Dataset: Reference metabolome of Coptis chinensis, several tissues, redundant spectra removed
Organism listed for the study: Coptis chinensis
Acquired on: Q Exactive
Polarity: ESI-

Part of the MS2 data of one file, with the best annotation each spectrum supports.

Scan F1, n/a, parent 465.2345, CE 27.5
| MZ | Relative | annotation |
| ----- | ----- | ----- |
| 59.0138 | 100 | C2H3O2- |
| 71.0138 | 9 | C3H3O2- |
| 89.0244 | 13 | C3H5O3- |
| 96.9600 | 8 |  |
| 101.0243 | 5 | C4H5O3- |
| 119.0349 | 5 | C4H7O4- |
| 179.0564 | 6 | C6H11O6- |
| 405.2138 | 21 | C19H33O9- |
| 465.2351 | 16 | C21H37O11- precursor |
Assignment: Ion formula C21H37O11-; adduct and structure open.

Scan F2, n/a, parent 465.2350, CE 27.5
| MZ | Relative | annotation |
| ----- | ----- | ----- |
| 59.0138 | 90 | C2H3O2- |
| 71.0138 | 28 | C3H3O2- |
| 73.0294 | 16 | C3H5O2- |
| 78.9590 | 14 |  |
| 85.0294 | 25 | C4H5O2- |
| 101.0244 | 43 | C4H5O3- |
| 113.0244 | 36 | C5H5O3- |
| 291.1820 | 19 |  |
| 405.2137 | 100 | C19H33O9- |
| 423.2243 | 96 |  |
Assignment: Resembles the [M+HCOO]- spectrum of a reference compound (CC(O)C=CC1(O)C(C)C(O)C(OC2OC(CO)C(O)C(O)C2O)CC1(C)C, m/z 451.2185); the precursor differs by +CH2. Likely C20H36O9, observed as [M+HCOO]-. The formula is firmer than the structure.

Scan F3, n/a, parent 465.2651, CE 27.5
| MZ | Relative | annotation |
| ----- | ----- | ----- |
| 201.0925 | 12 | C13H13O2- |
| 229.0870 | 32 | C14H13O3- |
| 241.0873 | 7 | C15H13O3- |
| 256.1470 | 6 | C17H20O2-• |
| 271.1712 | 15 | C18H23O2- |
| 283.1343 | 5 | C18H19O3- |
| 324.2095 | 7 | C22H28O2-• |
| 393.2801 | 17 | C27H37O2- |
| 421.2754 | 24 | C28H37O3- |
| 465.2644 | 100 | C29H37O5- precursor |
Assignment: Tentative composition C29H37O5-.

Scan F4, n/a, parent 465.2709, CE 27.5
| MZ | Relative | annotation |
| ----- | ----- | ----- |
| 59.0138 | 7 | C2H3O2- |
| 71.0138 | 8 | C3H3O2- |
| 73.0294 | 3 | C3H5O2- |
| 85.0293 | 3 | C4H5O2- |
| 101.0244 | 10 | C4H5O3- |
| 113.0246 | 4 | C5H5O3- |
| 115.0035 | 4 | C4H3O4- |
| 257.2124 | 2 | C15H29O3- |
| 303.2189 | 5 | C16H31O5- |
| 465.2709 | 100 | C22H41O10- precursor |
Assignment: Ion formula C22H41O10-; adduct and structure open.

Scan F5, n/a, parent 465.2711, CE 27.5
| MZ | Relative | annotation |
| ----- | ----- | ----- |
| 59.0138 | 10 | C2H3O2- |
| 71.0138 | 7 | C3H3O2- |
| 85.0295 | 4 | C4H5O2- |
| 101.0244 | 9 | C4H5O3- |
| 113.0244 | 4 | C5H5O3- |
| 173.0454 | 5 | C7H9O5- |
| 285.2072 | 10 | C16H29O4- |
| 303.2183 | 20 | C16H31O5- |
| 447.2610 | 8 | C22H39O9- |
| 465.2710 | 100 | C22H41O10- precursor |
Assignment: Ion formula C22H41O10-; adduct and structure open.

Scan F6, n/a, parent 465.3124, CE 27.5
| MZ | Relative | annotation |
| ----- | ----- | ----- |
| 58.0297 | 2 | C2H4NO- |
| 74.0247 | 42 | C2H4NO2- |
| 116.0505 | 17 | C8H6N- |
| 142.0662 | 5 | C10H8N- |
| 152.9957 | 2 |  |
| 159.0929 | 5 | C10H11N2- |
| 203.0826 | 40 | C11H11N2O2- |
| 283.2654 | 7 | C18H35O2- |
| 318.2429 | 8 | C20H32NO2- |
| 465.3122 | 100 | C29H41N2O3- precursor |
Assignment: Ion formula C29H41N2O3-; adduct and structure open. Class: Carboxylic acids and derivatives.

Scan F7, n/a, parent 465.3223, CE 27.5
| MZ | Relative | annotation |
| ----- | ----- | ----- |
| 125.0971 | 8 | C8H13O- |
| 259.2069 | 5 | C18H27O- |
| 261.2227 | 5 | C18H29O- |
| 277.2170 | 8 | C18H29O2- |
| 319.2288 | 8 | C20H31O3- |
| 321.2444 | 7 | C20H33O3- |
| 385.3116 | 5 | C26H41O2- |
| 429.3004 | 12 | C27H41O4- |
| 447.3115 | 16 | C27H43O5- |
| 465.3229 | 100 | C27H45O6- precursor |
Assignment: Likely formula C27H46O6 ([M-H]-, ion C27H45O6-).
Ranked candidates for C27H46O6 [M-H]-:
- CC(CCCC(C)C1CCC2C3C(O)CC4CC(O)C(O)CC4(C)C3CC(O)C12C)C(=O)O (7%)
- CC(CCCC(C)C1CCC2C3C(O)CC4CC(O)CC(O)C4(C)C3CC(O)C12C)C(=O)O (7%)
- CC(CCCC(C)C1CCC2C3C(O)C(O)C4CC(O)CCC4(C)C3CC(O)C12C)C(=O)O (4%)
- not listed (82%)

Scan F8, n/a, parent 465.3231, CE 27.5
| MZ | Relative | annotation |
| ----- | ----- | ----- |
| 78.9590 | 5 |  |
| 152.9963 | 9 |  |
| 277.2166 | 8 | C18H29O2- |
| 321.2432 | 6 | C20H33O3- |
| 331.2299 | 8 |  |
| 385.3114 | 11 | C26H41O2- |
| 411.2922 | 6 | C27H39O3- |
| 429.3011 | 19 | C27H41O4- |
| 447.3119 | 22 | C27H43O5- |
| 465.3221 | 100 | C27H45O6- precursor |
Assignment: Likely formula C27H46O6 ([M-H]-, ion C27H45O6-). Class: Steroids and steroid derivatives.
Ranked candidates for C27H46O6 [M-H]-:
- CC(CCCC(C)C1CCC2C3C(O)CC4CC(O)C(O)CC4(C)C3CC(O)C12C)C(=O)O (17%)
- CC(CCCC(C)C1CCC2C3C(O)CC4CC(O)CC(O)C4(C)C3CC(O)C12C)C(=O)O (10%)
- CC(CCCC(C)C1CCC2C3C(O)CC4(O)CC(O)CCC4(C)C3CC(O)C12C)C(=O)O (in silico) (3%)
- not listed (70%)

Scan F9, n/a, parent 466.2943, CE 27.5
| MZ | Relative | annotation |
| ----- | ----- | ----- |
| 269.2487 | 100 | C17H33O2- |
| 466.2937 | 32 | C22H45NO7P- precursor |
Assignment: Level 3: LPE 17:0 | C22H46NO7P | [M-H]-.

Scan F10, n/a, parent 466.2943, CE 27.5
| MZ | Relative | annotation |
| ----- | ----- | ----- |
| 78.9591 | 9 | O3P- |
| 140.0115 | 5 | C2H7NO4P- |
| 196.0385 | 9 | C5H11NO5P- |
| 269.2487 | 100 | C17H33O2- |
| 466.2918 | 47 | C22H45NO7P- precursor |
Assignment: Fragments are those of a lysophosphatidylethanolamine. Mass fits LPE 17:0, C22H46NO7P, as [M-H]-.

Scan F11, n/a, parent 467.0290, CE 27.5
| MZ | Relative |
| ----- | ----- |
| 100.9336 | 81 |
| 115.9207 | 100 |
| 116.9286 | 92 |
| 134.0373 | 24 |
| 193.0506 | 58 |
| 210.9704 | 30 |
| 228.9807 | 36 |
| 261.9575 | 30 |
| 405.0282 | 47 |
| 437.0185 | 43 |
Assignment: No confident match or formula.

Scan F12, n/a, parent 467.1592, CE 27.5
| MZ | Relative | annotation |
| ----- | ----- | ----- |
| 59.0138 | 22 | C2H3O2- |
| 71.0137 | 17 | C3H3O2- |
| 80.9651 | 75 | HO3S- |
| 89.0244 | 22 | C3H5O3- |
| 101.0245 | 16 | C4H5O3- |
| 113.0243 | 8 | C5H5O3- |
| 119.0354 | 9 | C4H7O4- |
| 205.1233 | 23 | C13H17O2- |
| 385.1855 | 6 | C19H29O8- |
| 467.1584 | 100 | C19H31O11S- precursor |
Assignment: Precursor ion composition C19H31O11S-; no structure assigned.

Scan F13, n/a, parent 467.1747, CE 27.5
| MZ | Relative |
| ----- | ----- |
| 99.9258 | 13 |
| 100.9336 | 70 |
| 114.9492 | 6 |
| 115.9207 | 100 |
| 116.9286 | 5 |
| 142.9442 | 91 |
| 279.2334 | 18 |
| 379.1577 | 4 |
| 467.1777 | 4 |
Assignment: Unassigned.

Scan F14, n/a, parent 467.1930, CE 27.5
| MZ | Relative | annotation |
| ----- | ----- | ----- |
| 59.0137 | 7 | C2H3O2- |
| 61.9884 | 18 |  |
| 78.9590 | 6 |  |
| 152.9957 | 7 |  |
| 164.0483 | 13 | C9H8O3-• |
| 175.0035 | 11 |  |
| 190.0274 | 74 | C10H6O4-• |
| 205.0507 | 80 | C11H9O4- |
| 437.1458 | 7 | C21H25O10- |
| 467.1917 | 100 | C23H31O10- precursor |
Assignment: Ion formula C23H31O10-; adduct and structure open. Class: Cinnamic acids and derivatives.

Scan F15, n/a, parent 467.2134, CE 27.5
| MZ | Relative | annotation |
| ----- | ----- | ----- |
| 59.0138 | 22 | C2H3O2- |
| 71.0137 | 8 | C3H3O2- |
| 101.0244 | 6 | C4H5O3- |
| 115.9204 | 6 |  |
| 169.1233 | 35 | C10H17O2- |
| 171.1027 | 95 | C9H15O3- |
| 207.0298 | 6 | C10H7O5- |
| 213.1138 | 8 | C11H17O4- |
| 231.1240 | 12 | C11H19O5- |
| 467.2135 | 100 | C20H35O12- precursor |
Assignment: Ion formula C20H35O12-; adduct and structure open. Class: Saccharolipids.

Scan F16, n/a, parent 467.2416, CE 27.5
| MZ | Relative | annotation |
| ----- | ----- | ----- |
| 78.9589 | 7 | O3P- |
| 152.9958 | 38 | C3H6O5P- |
| 239.2017 | 100 | C15H27O2- |
| 467.2415 | 91 | C21H40O9P- precursor |
Assignment: Level 3: LPG 15:1 | C21H41O9P | [M-H]-.

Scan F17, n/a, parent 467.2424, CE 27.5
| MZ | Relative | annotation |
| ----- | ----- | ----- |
| 78.9590 | 6 | O3P- |
| 152.9960 | 14 | C3H6O5P- |
| 239.2019 | 100 | C15H27O2- |
| 467.2415 | 67 | C21H40O9P- precursor |
Assignment: lysophosphatidylglycerol; LPG 15:1; C21H41O9P; [M-H]-. The chain is known only by its carbons and double bonds.

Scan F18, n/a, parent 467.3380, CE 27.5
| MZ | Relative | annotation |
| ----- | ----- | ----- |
| 59.0138 | 5 | C2H3O2- |
| 125.0972 | 4 | C8H13O- |
| 279.2332 | 100 | C18H31O2- |
| 467.3378 | 18 | C27H47O6- precursor |
Assignment: Ion formula C27H47O6-; adduct and structure open.

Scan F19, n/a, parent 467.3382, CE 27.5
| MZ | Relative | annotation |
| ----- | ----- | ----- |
| 97.0659 | 10 | C6H9O- |
| 125.0971 | 100 | C8H13O- |
| 187.0972 | 33 | C9H15O4- |
| 297.2435 | 42 | C18H33O3- |
| 423.2557 | 7 |  |
| 435.2532 | 6 |  |
| 467.3389 | 86 | C27H47O6- precursor |
Assignment: Likely formula C27H48O6 ([M-H]-, ion C27H47O6-). Class: Fatty Acyls.
Ranked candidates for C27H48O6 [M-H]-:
- CCCCCCC(CC=CCCCCCCCC(=O)O)OC(=O)CCCCCCCC(=O)O (in silico) (16%)
- O=C(O)CCCCCCCC=CCCCCCCCCOC(=O)CCCCCCCC(=O)O (in silico) (4%)
- not listed (80%)

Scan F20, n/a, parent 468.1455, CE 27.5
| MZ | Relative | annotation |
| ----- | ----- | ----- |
| 109.0294 | 22 | C6H5O2- |
| 132.0454 | 11 | C8H6NO- |
| 160.0404 | 100 | C9H6NO2- |
| 265.0504 | 19 | C16H9O4- |
| 266.0589 | 8 |  |
| 316.0619 | 4 | C19H10NO4- |
| 438.0974 | 13 | C26H16NO6- |
| 468.1455 | 95 | C28H22NO6- precursor |
Assignment: Likely formula C28H23NO6 ([M-H]-, ion C28H22NO6-).

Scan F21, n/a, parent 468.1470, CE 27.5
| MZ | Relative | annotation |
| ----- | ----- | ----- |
| 109.0294 | 21 | C6H5O2- |
| 132.0454 | 9 | C8H6NO- |
| 159.0326 | 4 |  |
| 160.0403 | 100 | C9H6NO2- |
| 265.0507 | 19 | C16H9O4- |
| 266.0587 | 7 |  |
| 316.0614 | 5 | C19H10NO4- |
| 438.0974 | 14 | C26H16NO6- |
| 468.1455 | 98 | C28H22NO6- precursor |
Assignment: Likely formula C28H23NO6 ([M-H]-, ion C28H22NO6-).

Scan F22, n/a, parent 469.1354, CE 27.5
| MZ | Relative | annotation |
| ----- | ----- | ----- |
| 109.0294 | 50 | C6H5O2- |
| 153.0194 | 100 | C7H5O4- |
Assignment: Ion formula C21H25O12-; adduct and structure open.

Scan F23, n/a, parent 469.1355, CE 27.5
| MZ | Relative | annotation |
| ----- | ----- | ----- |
| 67.0189 | 5 | C4H3O- |
| 71.0138 | 5 | C3H3O2- |
| 111.0087 | 100 | C5H3O3- |
| 123.0452 | 6 | C7H7O2- |
| 162.0321 | 9 |  |
| 177.0559 | 6 | C10H9O3- |
| 195.0665 | 17 | C10H11O4- |
| 342.0969 | 6 |  |
| 357.1193 | 90 | C16H21O9- |
| 469.1352 | 9 | C21H25O12- precursor |
Assignment: Tentative composition C21H25O12-.

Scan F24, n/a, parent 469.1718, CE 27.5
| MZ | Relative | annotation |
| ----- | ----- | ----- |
| 59.0138 | 15 | C2H3O2- |
| 61.9884 | 6 |  |
| 71.0136 | 6 | C3H3O2- |
| 89.0244 | 7 | C3H5O3- |
| 135.0450 | 8 | C8H7O2- |
| 163.0401 | 18 | C9H7O3- |
| 190.0273 | 13 | C10H6O4-• |
| 205.0508 | 14 | C11H9O4- |
| 207.0304 | 8 | C10H7O5- |
| 469.1717 | 100 | C22H29O11- precursor |
Assignment: Ion formula C22H29O11-; adduct and structure open.

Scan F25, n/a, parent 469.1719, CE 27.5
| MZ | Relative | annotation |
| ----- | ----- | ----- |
| 59.0139 | 16 | C2H3O2- |
| 71.0138 | 9 | C3H3O2- |
| 89.0243 | 7 | C3H5O3- |
| 101.0243 | 6 | C4H5O3- |
| 163.0399 | 9 | C9H7O3- |
| 164.0482 | 12 | C9H8O3-• |
| 190.0273 | 60 | C10H6O4-• |
| 205.0507 | 75 | C11H9O4- |
| 223.0619 | 9 | C11H11O5- |
| 469.1718 | 100 | C22H29O11- precursor |
Assignment: Likely formula C22H30O11 ([M-H]-, ion C22H29O11-).

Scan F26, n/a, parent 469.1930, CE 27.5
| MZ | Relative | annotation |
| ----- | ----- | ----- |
| 59.0138 | 32 | C2H3O2- |
| 71.0138 | 21 | C3H3O2- |
| 73.0295 | 14 | C3H5O2- |
| 85.0293 | 8 | C4H5O2- |
| 89.0244 | 16 | C3H5O3- |
| 101.0244 | 33 | C4H5O3- |
| 113.0244 | 14 | C5H5O3- |
| 161.0452 | 9 | C6H9O5- |
| 263.1144 | 9 | C11H19O7- |
| 409.1720 | 100 | C17H29O11- |
Assignment: Ion formula C19H33O13-; adduct and structure open. Class: Fatty Acyls.

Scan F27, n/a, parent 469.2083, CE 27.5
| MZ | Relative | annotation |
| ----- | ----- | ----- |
| 59.0138 | 100 | C2H3O2- |
| 71.0137 | 21 | C3H3O2- |
| 85.0294 | 12 | C4H5O2- |
| 89.0244 | 10 | C3H5O3- |
| 101.0244 | 17 | C4H5O3- |
| 113.0243 | 11 | C5H5O3- |
| 161.0455 | 25 | C6H9O5- |
| 203.1441 | 11 | C14H19O- |
| 205.0500 | 8 | C11H9O4- |
| 229.1237 | 10 | C15H17O2- |
Assignment: Likely formula C23H34O10 ([M-H]-, ion C23H33O10-). Class: Prenol lipids.

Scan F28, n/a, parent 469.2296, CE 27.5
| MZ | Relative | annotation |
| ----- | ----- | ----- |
| 59.0138 | 31 | C2H3O2- |
| 71.0138 | 20 | C3H3O2- |
| 89.0243 | 14 | C3H5O3- |
| 101.0245 | 29 | C4H5O3- |
| 190.0273 | 20 | C10H6O4-• |
| 194.0222 | 21 | C9H6O5-• |
| 205.0504 | 23 | C11H9O4- |
| 209.0460 | 33 | C10H9O5- |
| 277.1651 | 13 | C13H25O6- |
| 409.2087 | 100 | C18H33O10- |
Assignment: Likely formula C18H34O10 ([M+CH3COO]-, ion C20H37O12-). Class: Fatty Acyls.

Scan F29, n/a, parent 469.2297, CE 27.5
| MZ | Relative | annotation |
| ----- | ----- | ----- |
| 59.0138 | 22 | C2H3O2- |
| 71.0138 | 27 | C3H3O2- |
| 73.0293 | 13 | C3H5O2- |
| 85.0295 | 14 | C4H5O2- |
| 101.0245 | 47 | C4H5O3- |
| 113.0246 | 18 | C5H5O3- |
| 190.0274 | 54 | C10H6O4-• |
| 205.0507 | 57 | C11H9O4- |
| 277.1658 | 39 | C13H25O6- |
| 409.2085 | 100 | C18H33O10- |
Assignment: Likely formula C18H34O10 ([M+CH3COO]-, ion C20H37O12-). Class: Fatty Acyls.

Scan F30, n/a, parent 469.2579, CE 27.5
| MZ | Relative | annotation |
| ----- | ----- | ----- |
| 152.9958 | 12 | C3H6O5P- |
| 241.2176 | 100 | C15H29O2- |
| 469.2580 | 52 | C21H42O9P- precursor |
Assignment: Lipid: LPG 15:0 (C21H43O9P, [M-H]-).
